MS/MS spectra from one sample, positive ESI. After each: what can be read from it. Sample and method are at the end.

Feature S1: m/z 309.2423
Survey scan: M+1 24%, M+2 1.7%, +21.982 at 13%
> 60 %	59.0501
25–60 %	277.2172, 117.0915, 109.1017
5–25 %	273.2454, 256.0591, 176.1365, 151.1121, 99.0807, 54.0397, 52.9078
Tentative composition C19H33O3+. Retention time: 93 s. Energy setting: 30.
Fragment ions: 59.0501 C3H7O+; 99.0807 C6H11O+; 109.1017 C8H13+; 117.0915 C6H13O2+ loss of C13H20O; 151.1121 C10H15O+ loss of C9H18O2; 277.2172 C18H29O2+ loss of CH4O

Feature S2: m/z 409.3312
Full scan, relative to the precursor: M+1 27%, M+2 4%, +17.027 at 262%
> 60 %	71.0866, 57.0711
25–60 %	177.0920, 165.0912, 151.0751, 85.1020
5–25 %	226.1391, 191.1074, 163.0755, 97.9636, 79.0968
Composition C25H45O4+; not identified further. Another ion of the same compound would help confirm this. Retention time: 92 s. Energy setting: 30.
Fragment ions: 57.0711 C4H9+; 71.0866 C5H11+; 85.1020 C6H13+; 163.0755 C10H11O2+; 165.0912 C10H13O2+; 177.0920 C11H13O2+; 191.1074 C12H15O2+

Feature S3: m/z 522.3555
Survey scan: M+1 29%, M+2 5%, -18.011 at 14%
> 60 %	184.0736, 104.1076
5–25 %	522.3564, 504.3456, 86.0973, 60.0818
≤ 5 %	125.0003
Fragments are those of a lysophosphatidylcholine. Mass fits LPC 18:1, C26H52NO7P, as [M+H]+. Retention time: 93 s. Energy setting: 30.
Fragment ions: 60.0818 C3H10N+; 86.0973 C5H12N+; 104.1076 C5H14NO+; 184.0736 C5H15NO4P+; 522.3564 C26H53NO7P+ (precursor)

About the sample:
Organism or sample type: Homo sapiens
Mass spectrometer: Thermo Q Exactive Orbitrap
This injection: extract: methanol; material: whole blood; clinical group: healthy control; method: reversed-phase C18, positive mode; chromatography: Reversed phase; Phenomenex Kinetex C18 (30 x 2.1mm,1.7um); sample source: Whole blood
Project: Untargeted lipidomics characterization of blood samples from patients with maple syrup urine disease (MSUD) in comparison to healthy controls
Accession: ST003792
